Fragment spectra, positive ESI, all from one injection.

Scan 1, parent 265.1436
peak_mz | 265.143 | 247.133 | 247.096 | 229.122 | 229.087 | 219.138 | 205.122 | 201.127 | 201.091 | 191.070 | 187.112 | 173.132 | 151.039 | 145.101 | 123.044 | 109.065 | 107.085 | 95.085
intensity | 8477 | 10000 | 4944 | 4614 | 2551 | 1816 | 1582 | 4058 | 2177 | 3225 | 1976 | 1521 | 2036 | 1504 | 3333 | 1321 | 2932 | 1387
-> Ion C15H21O4+, likely [M+H]+ of C15H20O4; structure open. (p = 0.94). It comes off at 6.1 min.
Fragment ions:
  265.143: precursor
  247.133: C15H19O3+ (H2O lost)
  229.122: C15H17O2+ (2 H2O lost)
  219.138: C14H19O2+ (CH2O2 lost)
  205.122: C13H17O2+ (C2H4O2 lost)
  201.127: C14H17O+ (CH2O2 + H2O lost)
  201.091: C13H13O2+ (C2H8O2 lost)
  191.070: C11H11O3+ (C4H10O lost)
  187.112: C13H15O+ (C2H6O3 lost)
  173.132: C13H17+ (C2H4O4 lost)
  151.039: C8H7O3+ (C7H14O lost)
  123.044: C7H7O2+ (C8H14O2 lost)
  109.065: C7H9O+ (C8H12O3 lost)
  107.085: C8H11+ (C7H10O4 lost)
  95.085: C7H11+ (C8H10O4 lost)

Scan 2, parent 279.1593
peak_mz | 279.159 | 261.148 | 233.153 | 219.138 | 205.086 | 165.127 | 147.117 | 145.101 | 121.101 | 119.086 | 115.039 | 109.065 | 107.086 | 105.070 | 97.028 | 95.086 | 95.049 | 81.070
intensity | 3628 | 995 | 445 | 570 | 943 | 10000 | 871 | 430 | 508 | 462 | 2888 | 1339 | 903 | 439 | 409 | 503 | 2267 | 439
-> The ion is C16H23O4+. (p = 0.99). It comes off at 6.4 min.
Fragment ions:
  279.159: precursor
  261.148: C16H21O3+ (H2O lost)
  233.153: C15H21O2+ (CH2O2 lost)
  219.138: C14H19O2+ (C2H4O2 lost)
  205.086: C12H13O3+ (C4H10O lost)
  165.127: C11H17O+ (C5H6O3 lost)
  147.117: C11H15+ (C5H8O4 lost)
  119.086: C9H11+ (C7H12O4 lost)
  115.039: C5H7O3+ (C11H16O lost)
  109.065: C7H9O+ (C9H14O3 lost)
  107.086: C8H11+ (C8H12O4 lost)
  105.070: C8H9+ (C8H14O4 lost)
  97.028: C5H5O2+ (C11H18O2 lost)
  95.086: C7H11+ (C9H12O4 lost)
  95.049: C6H7O+ (C10H16O3 lost)
  81.070: C6H9+ (C10H14O4 lost)

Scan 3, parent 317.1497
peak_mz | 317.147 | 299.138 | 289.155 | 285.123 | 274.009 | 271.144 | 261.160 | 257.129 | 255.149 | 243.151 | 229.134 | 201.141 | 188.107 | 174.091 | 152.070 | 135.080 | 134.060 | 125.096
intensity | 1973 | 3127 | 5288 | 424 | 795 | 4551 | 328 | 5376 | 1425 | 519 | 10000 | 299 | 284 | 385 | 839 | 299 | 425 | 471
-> Ion C17H21N2O4+, likely [M+H]+ of C17H20N2O4; structure open. (p = 0.85). It comes off at 6.2 min.
Possible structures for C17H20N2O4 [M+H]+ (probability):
  CCC1=C(C)C(=O)NC1=Cc1[nH]c(C=O)c(CCC(=O)O)c1C (in silico), p=0.11
  CCC1=C(C)C(=Cc2[nH]c(C=O)c(CCC(=O)O)c2C)NC1=O (in silico), p=0.05
  none of these, p=0.84
Fragment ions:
  317.147: precursor
  299.138: C17H19N2O3+ (H2O lost)
  289.155: C16H21N2O3+ (CO lost)
  285.123: C16H17N2O3+ (CH4O lost)
  271.144: C16H19N2O2+ (CH2O2 lost)
  257.129: C15H17N2O2+ (C2H4O2 lost)
  255.149: C16H19N2O+ (CH2O3 lost)
  229.134: C14H17N2O+ (C3H4O3 lost)
  152.070: C8H10NO2+ (C9H11NO2 lost)
  134.060: C8H8NO+ (C9H13NO3 lost)
  125.096: C8H13O+ (C9H8N2O3 lost)

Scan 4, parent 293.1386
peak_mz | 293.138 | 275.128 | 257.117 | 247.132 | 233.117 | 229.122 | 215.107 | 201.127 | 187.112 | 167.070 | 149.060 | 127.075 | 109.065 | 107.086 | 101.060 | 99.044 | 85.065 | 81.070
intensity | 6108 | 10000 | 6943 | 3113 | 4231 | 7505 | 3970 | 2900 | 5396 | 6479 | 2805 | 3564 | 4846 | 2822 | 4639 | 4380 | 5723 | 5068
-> The ion is C16H21O5+. (p = 1.00). It comes off at 6.4 min.
Fragment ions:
  293.138: precursor
  275.128: C16H19O4+ (H2O lost)
  257.117: C16H17O3+ (2 H2O lost)
  247.132: C15H19O3+ (CH2O2 lost)
  233.117: C14H17O3+ (C2H4O2 lost)
  229.122: C15H17O2+ (CH2O2 + H2O lost)
  215.107: C14H15O2+ (C2H6O3 lost)
  201.127: C14H17O+ (C2H4O4 lost)
  187.112: C13H15O+ (C3H6O4 lost)
  167.070: C9H11O3+ (C7H10O2 lost)
  149.060: C9H9O2+ (C7H12O3 lost)
  127.075: C7H11O2+ (C9H10O3 lost)
  109.065: C7H9O+ (C9H12O4 lost)
  107.086: C8H11+ (C8H10O5 lost)
  101.060: C5H9O2+ (C11H12O3 lost)
  99.044: C5H7O2+ (C11H14O3 lost)
  85.065: C5H9O+
  81.070: C6H9+

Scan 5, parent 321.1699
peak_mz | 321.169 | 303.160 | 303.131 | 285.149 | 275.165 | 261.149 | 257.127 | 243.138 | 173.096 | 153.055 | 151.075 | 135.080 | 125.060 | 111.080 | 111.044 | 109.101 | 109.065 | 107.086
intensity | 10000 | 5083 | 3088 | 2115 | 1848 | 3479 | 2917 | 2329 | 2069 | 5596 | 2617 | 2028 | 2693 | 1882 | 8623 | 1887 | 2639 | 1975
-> The ion is C18H25O5+. (p = 1.00). It comes off at 6.4 min.
Fragment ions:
  321.169: precursor
  303.160: C18H23O4+ (H2O lost)
  285.149: C18H21O3+ (2 H2O lost)
  275.165: C17H23O3+ (CH2O2 lost)
  261.149: C16H21O3+ (C2H4O2 lost)
  243.138: C16H19O2+ (C2H6O3 lost)
  173.096: C12H13O+ (C6H12O4 lost)
  153.055: C8H9O3+ (C10H16O2 lost)
  151.075: C9H11O2+ (C9H14O3 lost)
  125.060: C7H9O2+ (C11H16O3 lost)
  111.080: C7H11O+
  111.044: C6H7O2+
  109.101: C8H13+
  109.065: C7H9O+
  107.086: C8H11+

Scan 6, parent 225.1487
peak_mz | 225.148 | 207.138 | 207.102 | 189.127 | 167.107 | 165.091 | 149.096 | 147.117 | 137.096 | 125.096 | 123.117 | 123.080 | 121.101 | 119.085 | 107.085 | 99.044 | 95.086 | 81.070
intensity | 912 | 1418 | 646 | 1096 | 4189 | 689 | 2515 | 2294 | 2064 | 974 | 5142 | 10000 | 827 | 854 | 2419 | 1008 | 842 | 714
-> Ion C13H21O3+, likely [M+H]+ of C13H20O3; structure open. (p = 0.86). It comes off at 6.3 min.
Fragment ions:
  225.148: precursor
  207.138: C13H19O2+ (H2O lost)
  189.127: C13H17O+ (2 H2O lost)
  167.107: C10H15O2+ (C3H6O lost)
  165.091: C10H13O2+ (C3H8O lost)
  149.096: C10H13O+ (C3H8O2 lost)
  147.117: C11H15+ (C2H6O3 lost)
  137.096: C9H13O+ (C4H8O2 lost)
  125.096: C8H13O+ (C5H8O2 lost)
  123.117: C9H15+ (C4H6O3 lost)
  119.085: C9H11+ (C4H10O3 lost)
  107.085: C8H11+ (C5H10O3 lost)
  99.044: C5H7O2+ (C8H14O lost)
  95.086: C7H11+ (C6H10O3 lost)
  81.070: C6H9+ (C7H12O3 lost)

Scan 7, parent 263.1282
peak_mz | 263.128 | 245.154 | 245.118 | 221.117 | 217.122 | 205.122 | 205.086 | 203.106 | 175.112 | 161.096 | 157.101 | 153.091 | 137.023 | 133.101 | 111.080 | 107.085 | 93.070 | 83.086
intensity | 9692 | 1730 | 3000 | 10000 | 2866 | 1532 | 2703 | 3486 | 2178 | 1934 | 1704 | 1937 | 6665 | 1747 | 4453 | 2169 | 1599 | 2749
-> The ion is C15H19O4+. (p = 1.00). It comes off at 6.1 min.
Fragment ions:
  263.128: precursor
  221.117: C13H17O3+ (C2H2O lost)
  217.122: C14H17O2+ (CH2O2 lost)
  205.122: C13H17O2+ (C2H2O2 lost)
  205.086: C12H13O3+ (C3H6O lost)
  203.106: C13H15O2+ (C2H4O2 lost)
  175.112: C12H15O+ (C3H4O3 lost)
  161.096: C11H13O+ (C4H6O3 lost)
  157.101: C12H13+ (C3H6O4 lost)
  153.091: C9H13O2+ (C6H6O2 lost)
  137.023: C7H5O3+ (C8H14O lost)
  111.080: C7H11O+ (C8H8O3 lost)
  107.085: C8H11+ (C7H8O4 lost)
  93.070: C7H9+ (C8H10O4 lost)
  83.086: C6H11+ (C9H8O4 lost)

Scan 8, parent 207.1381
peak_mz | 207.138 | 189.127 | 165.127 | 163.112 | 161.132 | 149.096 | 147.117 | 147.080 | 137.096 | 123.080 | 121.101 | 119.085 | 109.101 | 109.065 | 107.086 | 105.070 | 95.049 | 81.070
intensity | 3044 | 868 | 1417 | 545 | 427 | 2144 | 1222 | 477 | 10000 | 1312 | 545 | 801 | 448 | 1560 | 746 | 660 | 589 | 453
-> The ion is C13H19O2+. (p = 0.99). It comes off at 6.5 min.
Fragment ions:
  207.138: precursor
  189.127: C13H17O+ (H2O lost)
  165.127: C11H17O+ (C2H2O lost)
  163.112: C11H15O+ (C2H4O lost)
  161.132: C12H17+ (CH2O2 lost)
  149.096: C10H13O+ (C3H6O lost)
  147.117: C11H15+ (C2H4O2 lost)
  147.080: C10H11O+ (C3H8O lost)
  137.096: C9H13O+ (C4H6O lost)
  119.085: C9H11+ (C4H8O2 lost)
  109.101: C8H13+ (C5H6O2 lost)
  109.065: C7H9O+ (C6H10O lost)
  107.086: C8H11+ (C5H8O2 lost)
  105.070: C8H9+ (C5H10O2 lost)
  95.049: C6H7O+ (C7H12O lost)
  81.070: C6H9+ (C7H10O2 lost)

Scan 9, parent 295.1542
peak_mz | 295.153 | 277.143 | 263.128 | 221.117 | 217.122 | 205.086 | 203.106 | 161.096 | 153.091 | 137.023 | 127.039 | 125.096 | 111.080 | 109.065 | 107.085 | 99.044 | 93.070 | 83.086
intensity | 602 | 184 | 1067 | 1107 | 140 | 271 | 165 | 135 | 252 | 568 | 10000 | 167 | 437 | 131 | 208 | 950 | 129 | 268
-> Ion C16H23O5+, likely [M+H]+ of C16H22O5; structure open. (p = 0.93). It comes off at 6.3 min.
Fragment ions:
  295.153: precursor
  263.128: C15H19O4+ (CH4O lost)
  221.117: C13H17O3+ (C3H6O2 lost)
  137.023: C7H5O3+ (C9H18O2 lost)
  127.039: C6H7O3+ (C10H16O2 lost)
  111.080: C7H11O+ (C9H12O4 lost)
  99.044: C5H7O2+ (C11H16O3 lost)

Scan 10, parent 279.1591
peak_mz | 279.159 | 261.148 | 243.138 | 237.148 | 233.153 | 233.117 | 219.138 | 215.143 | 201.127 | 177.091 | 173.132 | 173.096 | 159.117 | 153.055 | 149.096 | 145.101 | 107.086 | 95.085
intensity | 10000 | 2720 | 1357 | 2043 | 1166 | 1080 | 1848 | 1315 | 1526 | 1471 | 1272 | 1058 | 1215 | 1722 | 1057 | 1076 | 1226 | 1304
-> The ion is C16H23O4+. (p = 1.00). It comes off at 6.5 min.
Fragment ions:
  279.159: precursor
  261.148: C16H21O3+ (H2O lost)
  243.138: C16H19O2+ (2 H2O lost)
  237.148: C14H21O3+ (C2H2O lost)
  233.153: C15H21O2+ (CH2O2 lost)
  233.117: C14H17O3+ (C2H6O lost)
  219.138: C14H19O2+ (C2H4O2 lost)
  215.143: C15H19O+ (CH2O2 + H2O lost)
  201.127: C14H17O+ (C2H6O3 lost)
  177.091: C11H13O2+ (C5H10O2 lost)
  173.132: C13H17+ (C3H6O4 lost)
  173.096: C12H13O+ (C4H10O3 lost)
  159.117: C12H15+ (C4H8O4 lost)
  153.055: C8H9O3+ (C8H14O lost)
  149.096: C10H13O+ (C6H10O3 lost)
  107.086: C8H11+ (C8H12O4 lost)
  95.085: C7H11+ (C9H12O4 lost)

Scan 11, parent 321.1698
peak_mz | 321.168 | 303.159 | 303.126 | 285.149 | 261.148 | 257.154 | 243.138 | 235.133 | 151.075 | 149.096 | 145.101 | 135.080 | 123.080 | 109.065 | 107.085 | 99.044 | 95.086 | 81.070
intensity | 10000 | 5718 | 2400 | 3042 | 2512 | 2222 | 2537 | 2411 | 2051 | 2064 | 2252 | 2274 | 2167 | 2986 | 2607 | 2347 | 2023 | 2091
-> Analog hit: artemisinin | CC1CCC2C(C)C(=O)OC3OC4(C)CCC1C32OO4 | [M+H-H2O]+ | delta +56.0262 | +C3H4O. 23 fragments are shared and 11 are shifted. That gives C18H25O5+. The formula is firmer than the structure. It comes off at 6.3 min.
Fragment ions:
  321.168: precursor
  303.159: C18H23O4+ (H2O lost)
  285.149: C18H21O3+ (2 H2O lost)
  261.148: C16H21O3+ (C2H4O2 lost)
  257.154: C17H21O2+ (CH2O2 + H2O lost)
  243.138: C16H19O2+ (C2H6O3 lost)
  235.133: C14H19O3+ (C4H6O2 lost)
  151.075: C9H11O2+ (C9H14O3 lost)
  149.096: C10H13O+ (C8H12O4 lost)
  109.065: C7H9O+
  107.085: C8H11+
  99.044: C5H7O2+
  95.086: C7H11+
  81.070: C6H9+

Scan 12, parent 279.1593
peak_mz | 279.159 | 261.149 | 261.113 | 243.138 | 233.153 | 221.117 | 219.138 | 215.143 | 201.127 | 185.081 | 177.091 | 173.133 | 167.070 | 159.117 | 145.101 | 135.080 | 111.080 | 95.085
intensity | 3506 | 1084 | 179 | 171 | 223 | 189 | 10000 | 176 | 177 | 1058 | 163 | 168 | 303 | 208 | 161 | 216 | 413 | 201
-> The ion is C16H23O4+. (p = 0.99). It comes off at 6.1 min.
Fragment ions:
  279.159: precursor
  261.149: C16H21O3+ (H2O lost)
  219.138: C14H19O2+ (C2H4O2 lost)
  185.081: C9H13O4+ (C7H10 lost)
  111.080: C7H11O+ (C9H12O3 lost)

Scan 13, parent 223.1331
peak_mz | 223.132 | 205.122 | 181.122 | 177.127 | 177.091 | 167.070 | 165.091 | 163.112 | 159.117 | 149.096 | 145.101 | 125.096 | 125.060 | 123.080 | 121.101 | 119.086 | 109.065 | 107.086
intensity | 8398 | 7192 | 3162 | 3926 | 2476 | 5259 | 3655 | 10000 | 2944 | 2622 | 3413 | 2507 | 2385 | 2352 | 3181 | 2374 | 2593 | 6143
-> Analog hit: 2-(6-hydroxy-6-methyloctyl)-2H-furan-5-one | CCC(C)(O)CCCCCC1C=CC(=O)O1 | [M+H-H2O]+ | delta +13.9793 | +O -H2. (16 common, 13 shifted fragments) Ion formula C13H19O3+. The scaffold is a hypothesis. It comes off at 6.0 min.
Fragment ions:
  223.132: precursor
  205.122: C13H17O2+ (H2O lost)
  177.127: C12H17O+ (CH2O2 lost)
  167.070: C9H11O3+ (C4H8 lost)
  163.112: C11H15O+ (C2H4O2 lost)
  149.096: C10H13O+ (C3H6O2 lost)
  125.096: C8H13O+ (C5H6O2 lost)
  125.060: C7H9O2+ (C6H10O lost)
  119.086: C9H11+ (C4H8O3 lost)
  109.065: C7H9O+ (C6H10O2 lost)
  107.086: C8H11+ (C5H8O3 lost)

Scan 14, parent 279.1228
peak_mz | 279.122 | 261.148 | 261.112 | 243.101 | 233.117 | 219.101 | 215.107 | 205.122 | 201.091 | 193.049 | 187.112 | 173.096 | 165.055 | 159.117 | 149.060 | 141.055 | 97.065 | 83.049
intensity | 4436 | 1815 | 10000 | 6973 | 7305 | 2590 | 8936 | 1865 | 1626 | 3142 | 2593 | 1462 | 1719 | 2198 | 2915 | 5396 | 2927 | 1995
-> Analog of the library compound (CC(C(=O)O)=C1CCC2(C)CCC(=O)C(C)C2C1=O); mass difference +13.9793, +O -H2. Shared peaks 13, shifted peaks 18. Formula C15H18O5, [M+H]+. Treat the relationship as a lead only. It comes off at 6.4 min.
Fragment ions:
  279.122: precursor
  261.112: C15H17O4+ (H2O lost)
  243.101: C15H15O3+ (2 H2O lost)
  233.117: C14H17O3+ (CH2O2 lost)
  219.101: C13H15O3+ (C2H4O2 lost)
  215.107: C14H15O2+ (CH2O2 + H2O lost)
  205.122: C13H17O2+ (C2H2O3 lost)
  187.112: C13H15O+ (C2H4O4 lost)
  173.096: C12H13O+ (C3H6O4 lost)
  165.055: C9H9O3+ (C6H10O2 lost)
  159.117: C12H15+ (C3H4O5 lost)
  149.060: C9H9O2+ (C6H10O3 lost)
  97.065: C6H9O+ (C9H10O4 lost)
  83.049: C5H7O+ (C10H12O4 lost)

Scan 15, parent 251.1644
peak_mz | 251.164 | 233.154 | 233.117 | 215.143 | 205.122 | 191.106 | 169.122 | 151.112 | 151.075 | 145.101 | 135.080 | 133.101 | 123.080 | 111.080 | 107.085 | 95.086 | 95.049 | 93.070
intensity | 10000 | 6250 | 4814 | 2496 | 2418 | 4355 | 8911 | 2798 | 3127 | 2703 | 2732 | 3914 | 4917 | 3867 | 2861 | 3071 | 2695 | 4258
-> Ion C15H23O3+, likely [M+H]+ of C15H22O3; structure open. (p = 0.83). It comes off at 6.4 min.
Fragment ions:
  251.164: precursor
  233.154: C15H21O2+ (H2O lost)
  215.143: C15H19O+ (2 H2O lost)
  205.122: C13H17O2+ (C2H6O lost)
  191.106: C12H15O2+ (C3H8O lost)
  169.122: C10H17O2+ (C5H6O lost)
  151.112: C10H15O+ (C5H8O2 lost)
  151.075: C9H11O2+ (C6H12O lost)
  111.080: C7H11O+ (C8H12O2 lost)
  107.085: C8H11+ (C7H12O3 lost)
  95.086: C7H11+ (C8H12O3 lost)
  95.049: C6H7O+ (C9H16O2 lost)
  93.070: C7H9+ (C8H14O3 lost)

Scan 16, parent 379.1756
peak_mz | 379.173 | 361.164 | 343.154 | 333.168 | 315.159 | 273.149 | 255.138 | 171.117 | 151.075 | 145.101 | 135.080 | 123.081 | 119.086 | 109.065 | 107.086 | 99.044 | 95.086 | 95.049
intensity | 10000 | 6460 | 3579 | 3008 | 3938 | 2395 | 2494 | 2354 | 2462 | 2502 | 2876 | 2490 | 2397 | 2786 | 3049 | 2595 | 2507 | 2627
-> Ion C20H27O7+, likely [M+H]+ of C20H26O7; structure open. (p = 0.94). It comes off at 6.1 min.
Fragment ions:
  379.173: precursor
  361.164: C20H25O6+ (H2O lost)
  343.154: C20H23O5+ (2 H2O lost)
  315.159: C19H23O4+ (CH2O2 + H2O lost)
  273.149: C17H21O3+ (C3H6O4 lost)
  255.138: C17H19O2+ (C3H8O5 lost)
  171.117: C13H15+
  151.075: C9H11O2+
  119.086: C9H11+
  109.065: C7H9O+
  107.086: C8H11+
  99.044: C5H7O2+
  95.086: C7H11+
  95.049: C6H7O+

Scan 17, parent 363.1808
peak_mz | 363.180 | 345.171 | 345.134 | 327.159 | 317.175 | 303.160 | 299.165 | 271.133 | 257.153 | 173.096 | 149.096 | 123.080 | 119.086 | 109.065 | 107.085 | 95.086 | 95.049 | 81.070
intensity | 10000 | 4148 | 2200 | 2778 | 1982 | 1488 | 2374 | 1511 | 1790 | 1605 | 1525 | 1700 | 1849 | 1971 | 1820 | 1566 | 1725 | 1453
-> Ion C20H27O6+, likely [M+H]+ of C20H26O6; structure open. (p = 0.87). It comes off at 6.1 min.
Fragment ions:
  363.180: precursor
  345.171: C20H25O5+ (H2O lost)
  327.159: C20H23O4+ (2 H2O lost)
  317.175: C19H25O4+ (CH2O2 lost)
  303.160: C18H23O4+ (C2H4O2 lost)
  299.165: C19H23O3+ (CH2O2 + H2O lost)
  271.133: C17H19O3+ (C3H8O3 lost)
  257.153: C17H21O2+ (C3H6O4 lost)
  173.096: C12H13O+ (C8H14O5 lost)
  149.096: C10H13O+
  119.086: C9H11+
  109.065: C7H9O+
  107.085: C8H11+
  95.086: C7H11+
  95.049: C6H7O+
  81.070: C6H9+

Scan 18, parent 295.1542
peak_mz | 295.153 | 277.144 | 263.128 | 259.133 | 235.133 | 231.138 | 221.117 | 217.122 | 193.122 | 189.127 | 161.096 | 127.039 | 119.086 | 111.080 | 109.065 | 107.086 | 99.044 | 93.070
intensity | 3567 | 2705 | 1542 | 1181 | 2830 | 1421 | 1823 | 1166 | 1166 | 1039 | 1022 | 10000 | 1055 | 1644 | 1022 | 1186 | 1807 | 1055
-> Ion C16H23O5+, likely [M+H]+ of C16H22O5; structure open. (p = 0.90). It comes off at 6.2 min.
Fragment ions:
  295.153: precursor
  277.144: C16H21O4+ (H2O lost)
  263.128: C15H19O4+ (CH4O lost)
  259.133: C16H19O3+ (2 H2O lost)
  235.133: C14H19O3+ (C2H4O2 lost)
  231.138: C15H19O2+ (CH2O2 + H2O lost)
  221.117: C13H17O3+ (C3H6O2 lost)
  217.122: C14H17O2+ (C2H6O3 lost)
  193.122: C12H17O2+ (C4H6O3 lost)
  189.127: C13H17O+ (C3H6O4 lost)
  161.096: C11H13O+ (C5H10O4 lost)
  127.039: C6H7O3+ (C10H16O2 lost)
  119.086: C9H11+ (C7H12O5 lost)
  111.080: C7H11O+ (C9H12O4 lost)
  109.065: C7H9O+ (C9H14O4 lost)
  107.086: C8H11+ (C8H12O5 lost)
  99.044: C5H7O2+ (C11H16O3 lost)
  93.070: C7H9+

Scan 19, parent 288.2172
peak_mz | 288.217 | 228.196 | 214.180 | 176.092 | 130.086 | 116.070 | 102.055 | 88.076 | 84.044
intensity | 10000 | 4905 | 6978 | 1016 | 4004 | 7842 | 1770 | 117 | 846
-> The ion is C15H30NO4+. (p = 1.00). It comes off at 6.0 min.
Fragment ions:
  288.217: precursor
  228.196: C13H26NO2+ (C2H4O2 lost)
  214.180: C12H24NO2+ (C3H6O2 lost)
  176.092: C7H14NO4+ (C8H16 lost)
  130.086: C6H12NO2+ (C9H18O2 lost)
  116.070: C5H10NO2+ (C10H20O2 lost)
  102.055: C4H8NO2+ (C11H22O2 lost)
  84.044: C4H6NO+

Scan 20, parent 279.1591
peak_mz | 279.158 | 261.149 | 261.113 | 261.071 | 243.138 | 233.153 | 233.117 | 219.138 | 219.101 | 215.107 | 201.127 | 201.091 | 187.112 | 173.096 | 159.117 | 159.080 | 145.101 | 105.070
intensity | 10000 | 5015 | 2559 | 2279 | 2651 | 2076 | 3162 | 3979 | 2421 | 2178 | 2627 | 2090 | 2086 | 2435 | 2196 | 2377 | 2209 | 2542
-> The ion is C16H23O4+. (p = 1.00). It comes off at 6.2 min.
Fragment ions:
  279.158: precursor
  261.149: C16H21O3+ (H2O lost)
  243.138: C16H19O2+ (2 H2O lost)
  233.153: C15H21O2+ (CH2O2 lost)
  233.117: C14H17O3+ (C2H6O lost)
  219.138: C14H19O2+ (C2H4O2 lost)
  219.101: C13H15O3+ (C3H8O lost)
  215.107: C14H15O2+ (C2H8O2 lost)
  201.127: C14H17O+ (C2H6O3 lost)
  201.091: C13H13O2+ (C3H10O2 lost)
  187.112: C13H15O+ (C3H8O3 lost)
  173.096: C12H13O+ (C4H10O3 lost)
  159.117: C12H15+ (C4H8O4 lost)
  159.080: C11H11O+ (C5H12O3 lost)
  105.070: C8H9+ (C8H14O4 lost)

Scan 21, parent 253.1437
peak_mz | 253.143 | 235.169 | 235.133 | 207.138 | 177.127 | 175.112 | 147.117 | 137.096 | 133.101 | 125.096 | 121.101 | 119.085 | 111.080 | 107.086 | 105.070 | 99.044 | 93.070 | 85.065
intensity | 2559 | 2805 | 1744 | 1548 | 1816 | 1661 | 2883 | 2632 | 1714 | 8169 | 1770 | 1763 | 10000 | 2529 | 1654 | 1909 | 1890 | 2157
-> The ion is C14H21O4+. (p = 1.00). It comes off at 6.3 min.
Fragment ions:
  253.143: precursor
  235.133: C14H19O3+ (H2O lost)
  207.138: C13H19O2+ (CH2O2 lost)
  177.127: C12H17O+ (C2H4O3 lost)
  175.112: C12H15O+ (C2H6O3 lost)
  147.117: C11H15+ (C3H6O4 lost)
  137.096: C9H13O+ (C5H8O3 lost)
  125.096: C8H13O+ (C6H8O3 lost)
  119.085: C9H11+ (C5H10O4 lost)
  111.080: C7H11O+ (C7H10O3 lost)
  107.086: C8H11+ (C6H10O4 lost)
  105.070: C8H9+ (C6H12O4 lost)
  99.044: C5H7O2+ (C9H14O2 lost)
  93.070: C7H9+ (C7H12O4 lost)
  85.065: C5H9O+ (C9H12O3 lost)

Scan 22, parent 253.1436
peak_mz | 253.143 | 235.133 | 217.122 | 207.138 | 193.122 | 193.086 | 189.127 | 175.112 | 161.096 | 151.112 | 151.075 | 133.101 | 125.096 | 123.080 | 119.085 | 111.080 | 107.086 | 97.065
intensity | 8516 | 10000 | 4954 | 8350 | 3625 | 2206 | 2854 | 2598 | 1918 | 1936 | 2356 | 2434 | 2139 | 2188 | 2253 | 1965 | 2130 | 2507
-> The ion is C14H21O4+. (p = 1.00). It comes off at 6.1 min.
Fragment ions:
  253.143: precursor
  235.133: C14H19O3+ (H2O lost)
  217.122: C14H17O2+ (2 H2O lost)
  207.138: C13H19O2+ (CH2O2 lost)
  193.122: C12H17O2+ (C2H4O2 lost)
  193.086: C11H13O3+ (C3H8O lost)
  189.127: C13H17O+ (CH2O2 + H2O lost)
  175.112: C12H15O+ (C2H6O3 lost)
  161.096: C11H13O+ (C3H8O3 lost)
  151.112: C10H15O+ (C4H6O3 lost)
  151.075: C9H11O2+ (C5H10O2 lost)
  125.096: C8H13O+ (C6H8O3 lost)
  119.085: C9H11+ (C5H10O4 lost)
  111.080: C7H11O+ (C7H10O3 lost)
  107.086: C8H11+ (C6H10O4 lost)
  97.065: C6H9O+ (C8H12O3 lost)

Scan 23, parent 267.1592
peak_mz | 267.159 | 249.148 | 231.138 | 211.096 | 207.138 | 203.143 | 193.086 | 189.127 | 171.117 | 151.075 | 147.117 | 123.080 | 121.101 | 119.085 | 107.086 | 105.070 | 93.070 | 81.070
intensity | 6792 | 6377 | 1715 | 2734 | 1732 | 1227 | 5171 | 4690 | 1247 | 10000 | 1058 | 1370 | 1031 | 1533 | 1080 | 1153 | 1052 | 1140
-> Ion C15H23O4+, likely [M+H]+ of C15H22O4; structure open. (p = 0.79). It comes off at 6.5 min.
Fragment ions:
  267.159: precursor
  249.148: C15H21O3+ (H2O lost)
  231.138: C15H19O2+ (2 H2O lost)
  211.096: C11H15O4+ (C4H8 lost)
  207.138: C13H19O2+ (C2H4O2 lost)
  203.143: C14H19O+ (CH2O2 + H2O lost)
  193.086: C11H13O3+ (C4H10O lost)
  189.127: C13H17O+ (C2H6O3 lost)
  171.117: C13H15+ (C2H8O4 lost)
  151.075: C9H11O2+ (C6H12O2 lost)
  147.117: C11H15+ (C4H8O4 lost)
  119.085: C9H11+ (C6H12O4 lost)
  107.086: C8H11+ (C7H12O4 lost)
  105.070: C8H9+ (C7H14O4 lost)
  93.070: C7H9+ (C8H14O4 lost)
  81.070: C6H9+ (C9H14O4 lost)

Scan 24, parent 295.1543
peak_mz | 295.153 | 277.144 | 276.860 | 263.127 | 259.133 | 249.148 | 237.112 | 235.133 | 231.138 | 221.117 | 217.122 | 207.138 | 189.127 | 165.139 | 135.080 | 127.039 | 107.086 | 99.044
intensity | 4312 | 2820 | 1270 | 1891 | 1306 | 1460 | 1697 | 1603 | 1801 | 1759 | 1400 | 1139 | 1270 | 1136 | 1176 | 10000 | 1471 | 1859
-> Ion C16H23O5+, likely [M+H]+ of C16H22O5; structure open. (p = 0.90). It comes off at 6.5 min.
Fragment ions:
  295.153: precursor
  277.144: C16H21O4+ (H2O lost)
  263.127: C15H19O4+ (CH4O lost)
  259.133: C16H19O3+ (2 H2O lost)
  249.148: C15H21O3+ (CH2O2 lost)
  237.112: C13H17O4+ (C3H6O lost)
  235.133: C14H19O3+ (C2H4O2 lost)
  231.138: C15H19O2+ (CH2O2 + H2O lost)
  221.117: C13H17O3+ (C3H6O2 lost)
  217.122: C14H17O2+ (C2H6O3 lost)
  207.138: C13H19O2+ (C3H4O3 lost)
  189.127: C13H17O+ (C3H6O4 lost)
  127.039: C6H7O3+ (C10H16O2 lost)
  107.086: C8H11+ (C8H12O5 lost)
  99.044: C5H7O2+ (C11H16O3 lost)

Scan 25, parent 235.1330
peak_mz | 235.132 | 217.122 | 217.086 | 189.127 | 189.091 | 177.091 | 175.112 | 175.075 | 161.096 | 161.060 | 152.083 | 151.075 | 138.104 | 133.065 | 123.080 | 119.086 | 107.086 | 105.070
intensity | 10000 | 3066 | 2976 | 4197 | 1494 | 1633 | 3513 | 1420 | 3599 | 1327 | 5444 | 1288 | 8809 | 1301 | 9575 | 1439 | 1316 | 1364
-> The ion is C14H19O3+. (p = 1.00). It comes off at 6.2 min.
Fragment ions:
  235.132: precursor
  217.122: C14H17O2+ (H2O lost)
  189.127: C13H17O+ (CH2O2 lost)
  189.091: C12H13O2+ (C2H6O lost)
  177.091: C11H13O2+ (C3H6O lost)
  175.112: C12H15O+ (C2H4O2 lost)
  175.075: C11H11O2+ (C3H8O lost)
  161.096: C11H13O+ (C3H6O2 lost)
  161.060: C10H9O2+ (C4H10O lost)
  152.083: C9H12O2+•
  151.075: C9H11O2+ (C5H8O lost)
  133.065: C9H9O+ (C5H10O2 lost)
  119.086: C9H11+ (C5H8O3 lost)
  107.086: C8H11+ (C6H8O3 lost)
  105.070: C8H9+ (C6H10O3 lost)

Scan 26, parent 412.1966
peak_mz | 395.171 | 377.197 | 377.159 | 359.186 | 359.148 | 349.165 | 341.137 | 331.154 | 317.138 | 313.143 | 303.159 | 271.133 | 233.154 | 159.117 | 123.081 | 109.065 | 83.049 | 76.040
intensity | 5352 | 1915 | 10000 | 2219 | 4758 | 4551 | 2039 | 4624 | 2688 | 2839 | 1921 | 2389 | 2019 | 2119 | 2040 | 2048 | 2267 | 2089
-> Tentative composition C20H30NO8+. This ion alone may not settle the call. (p = 0.53). It comes off at 6.0 min.
Fragment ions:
  395.171: C20H27O8+ (NH3 lost)
  377.159: C20H25O7+ (H2O + NH3 lost)
  359.148: C20H23O6+ (2 H2O + NH3 lost)
  349.165: C19H25O6+ (CH5NO2 lost)
  341.137: C20H21O5+ (H9NO3 lost)
  331.154: C19H23O5+ (CH7NO3 lost)
  317.138: C18H21O5+ (C2H9NO3 lost)
  313.143: C19H21O4+ (CH9NO4 lost)
  303.159: C18H23O4+ (C2H7NO4 lost)
  271.133: C17H19O3+ (C3H11NO5 lost)
  233.154: C15H21O2+ (C5H9NO6 lost)
  159.117: C12H15+
  109.065: C7H9O+
  83.049: C5H7O+

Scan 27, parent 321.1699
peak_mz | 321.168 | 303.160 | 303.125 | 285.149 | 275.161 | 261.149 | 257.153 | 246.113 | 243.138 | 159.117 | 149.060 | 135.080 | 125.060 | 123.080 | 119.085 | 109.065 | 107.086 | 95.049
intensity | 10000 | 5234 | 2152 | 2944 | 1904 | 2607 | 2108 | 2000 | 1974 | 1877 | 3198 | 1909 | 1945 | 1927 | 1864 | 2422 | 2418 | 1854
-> The ion is C18H25O5+. (p = 0.99). It comes off at 6.2 min.
Fragment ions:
  321.168: precursor
  303.160: C18H23O4+ (H2O lost)
  285.149: C18H21O3+ (2 H2O lost)
  261.149: C16H21O3+ (C2H4O2 lost)
  257.153: C17H21O2+ (CH2O2 + H2O lost)
  243.138: C16H19O2+ (C2H6O3 lost)
  159.117: C12H15+ (C6H10O5 lost)
  149.060: C9H9O2+ (C9H16O3 lost)
  125.060: C7H9O2+ (C11H16O3 lost)
  119.085: C9H11+
  109.065: C7H9O+
  107.086: C8H11+
  95.049: C6H7O+

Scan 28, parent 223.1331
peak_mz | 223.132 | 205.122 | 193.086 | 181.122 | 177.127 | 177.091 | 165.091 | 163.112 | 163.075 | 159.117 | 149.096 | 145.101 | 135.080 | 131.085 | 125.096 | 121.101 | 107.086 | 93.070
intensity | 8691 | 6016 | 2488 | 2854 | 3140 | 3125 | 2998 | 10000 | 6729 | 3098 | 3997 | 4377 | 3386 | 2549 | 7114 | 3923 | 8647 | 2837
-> The ion is C13H19O3+. (p = 1.00). It comes off at 6.4 min.
Fragment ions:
  223.132: precursor
  205.122: C13H17O2+ (H2O lost)
  193.086: C11H13O3+ (C2H6 lost)
  181.122: C11H17O2+ (C2H2O lost)
  177.127: C12H17O+ (CH2O2 lost)
  177.091: C11H13O2+ (C2H6O lost)
  165.091: C10H13O2+ (C3H6O lost)
  163.112: C11H15O+ (C2H4O2 lost)
  163.075: C10H11O2+ (C3H8O lost)
  159.117: C12H15+ (CH2O2 + H2O lost)
  149.096: C10H13O+ (C3H6O2 lost)
  131.085: C10H11+ (C3H8O3 lost)
  125.096: C8H13O+ (C5H6O2 lost)
  107.086: C8H11+ (C5H8O3 lost)
  93.070: C7H9+ (C6H10O3 lost)

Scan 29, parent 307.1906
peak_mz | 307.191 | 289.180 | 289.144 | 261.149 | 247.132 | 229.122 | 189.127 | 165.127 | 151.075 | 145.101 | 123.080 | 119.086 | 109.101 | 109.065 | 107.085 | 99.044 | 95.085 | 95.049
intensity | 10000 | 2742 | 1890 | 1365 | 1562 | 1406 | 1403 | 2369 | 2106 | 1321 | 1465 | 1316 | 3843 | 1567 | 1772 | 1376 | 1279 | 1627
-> The ion is C18H27O4+. (p = 0.99). It comes off at 6.5 min.
Fragment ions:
  307.191: precursor
  289.180: C18H25O3+ (H2O lost)
  261.149: C16H21O3+ (C2H6O lost)
  247.132: C15H19O3+ (C3H8O lost)
  229.122: C15H17O2+ (C3H10O2 lost)
  189.127: C13H17O+ (C5H10O3 lost)
  165.127: C11H17O+ (C7H10O3 lost)
  151.075: C9H11O2+ (C9H16O2 lost)
  119.086: C9H11+ (C9H16O4 lost)
  109.101: C8H13+ (C10H14O4 lost)
  109.065: C7H9O+ (C11H18O3 lost)
  107.085: C8H11+
  99.044: C5H7O2+
  95.085: C7H11+
  95.049: C6H7O+

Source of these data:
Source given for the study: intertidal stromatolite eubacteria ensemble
MS platform: Q Exactive
Preparation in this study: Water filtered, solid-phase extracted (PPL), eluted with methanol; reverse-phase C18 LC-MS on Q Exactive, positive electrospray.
Material: pool water (dissolved organic matter)
Site: S7
Setting: stromatolite barrage pool
Method: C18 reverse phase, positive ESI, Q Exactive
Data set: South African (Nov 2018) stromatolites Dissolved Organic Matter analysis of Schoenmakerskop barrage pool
